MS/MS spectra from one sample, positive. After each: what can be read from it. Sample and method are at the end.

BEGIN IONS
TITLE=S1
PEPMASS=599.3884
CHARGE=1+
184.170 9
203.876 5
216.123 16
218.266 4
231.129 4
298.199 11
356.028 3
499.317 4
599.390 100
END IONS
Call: Unassigned. RT 1.4 min. CE 25.

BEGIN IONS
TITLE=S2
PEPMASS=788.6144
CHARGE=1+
184.073 100 C5H15NO4P+
185.078 1
213.054 2
681.977 1
788.614 33 C44H87NO8P+ (precursor)
END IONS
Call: Ion C44H87NO8P+, likely [M+H]+ of C44H86NO8P; structure open. Likely class: Glycerophospholipids. Confidence 0.95. RT 19.6 min. CE 25.

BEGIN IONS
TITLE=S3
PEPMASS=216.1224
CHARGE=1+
102.091 5 C5H12NO+
115.039 5 C5H7O3+
131.942 3
159.065 20 C7H11O4+ (loss of C3H7N)
192.959 3
216.123 100 C10H18NO4+ (precursor)
END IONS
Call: Composition C10H18NO4+; not identified further. Confidence 0.98. RT 1.3 min. CE 25.

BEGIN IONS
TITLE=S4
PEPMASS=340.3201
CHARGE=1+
102.091 11 C5H12NO+
138.033 6
159.946 5
283.263 31 C18H35O2+ (loss of C3H7N)
303.164 6
340.320 100 C21H42NO2+ (precursor)
END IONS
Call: Composition C21H42NO2+; not identified further. Confidence 0.93. RT 9.8 min. CE 25.

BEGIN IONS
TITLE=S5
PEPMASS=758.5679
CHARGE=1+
121.144 3
125.938 2
184.073 100 C5H15NO4P+
222.849 3
291.194 3
338.000 3
758.568 34 C42H81NO8P+ (precursor)
END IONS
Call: Lipid: PC 34:2 (C42H80NO8P, [M+H]+). RT 17.4 min. CE 25.

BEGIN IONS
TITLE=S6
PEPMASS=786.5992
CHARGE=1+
123.932 1
184.073 100 C5H15NO4P+
185.073 1
276.255 1
290.079 1
311.089 1
352.670 1
673.431 1
780.594 1
786.599 32 C44H85NO8P+ (precursor)
END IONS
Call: Level 3: PC 36:2 | C44H84NO8P | [M+H]+. RT 18.6 min. CE 25.

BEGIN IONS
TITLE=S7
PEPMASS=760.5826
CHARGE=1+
110.104 3
168.110 3
184.073 100 C5H15NO4P+
203.194 3
259.169 3
271.773 3
299.316 3
374.232 3
516.018 3
760.584 28 C42H83NO8P+ (precursor)
END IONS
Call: Lipid: PC 34:1 (C42H82NO8P, [M+H]+). RT 18.3 min. CE 25.

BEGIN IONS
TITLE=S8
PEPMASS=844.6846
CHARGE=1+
112.066 11
262.252 20 C18H32N+
280.262 20 C18H34NO+
332.312 10
390.931 9
422.111 10
503.176 10
646.604 14
664.621 100 C42H82NO4+
682.630 94 C42H84NO5+
END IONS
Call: Ion C48H94NO10+, likely [M+H]+ of C48H93NO10; structure open. Likely class: Sphingolipids. Confidence 0.96. RT 21.1 min. CE 25.

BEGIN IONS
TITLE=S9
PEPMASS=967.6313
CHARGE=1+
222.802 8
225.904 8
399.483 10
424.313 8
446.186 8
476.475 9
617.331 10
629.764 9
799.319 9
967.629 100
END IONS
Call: Unknown. RT 19.0 min. CE 25.

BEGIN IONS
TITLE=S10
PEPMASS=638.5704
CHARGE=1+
154.952 5
277.066 6
337.273 97 C21H37O3+
341.305 100
374.947 5
442.865 5
455.331 5
501.268 6
603.533 83 C39H71O4+ (loss of H2O + NH3)
621.149 11
END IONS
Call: Head-group and chain ions give diacylglycerol: DG 18:0_18:2, C39H72O5, [M+NH4]+. RT 21.8 min. CE 25.

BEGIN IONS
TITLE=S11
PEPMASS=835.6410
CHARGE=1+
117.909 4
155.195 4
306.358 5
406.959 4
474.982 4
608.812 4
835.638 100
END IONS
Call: Not annotated. RT 23.3 min. CE 25.

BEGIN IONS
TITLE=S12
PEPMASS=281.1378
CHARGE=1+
107.085 14 C8H11+
111.044 6 C6H7O2+
119.085 7 C9H11+
122.012 3
129.054 11 C6H9O3+
135.080 67 C9H11O+
147.065 9 C6H11O4+
195.139 5
222.942 3
281.138 100 C15H21O5+ (precursor)
END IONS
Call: Composition C15H21O5+; not identified further. Confidence 0.99. RT 2.8 min. CE 25.
Possible structures for C15H22O6 [M+H-H2O]+ (probability): Cc1ccc(C2OC(CO)C(O)C(C(O)CO)O2)cc1C 0.10; Cc1ccc(C2OCC(O)C(C(O)C(O)CO)O2)cc1C 0.05; something else 0.85

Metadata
Source: Hevea spruceana
MS platform: Thermo LTQ XL
This injection: material: latex; method: positive mode, reversed phase C18; species: H. spruceana; sample source: Latex; chromatography: Reversed phase; CERI L-column3 C18 Metal-Free column (100 x 2mm, 2µm)
Project: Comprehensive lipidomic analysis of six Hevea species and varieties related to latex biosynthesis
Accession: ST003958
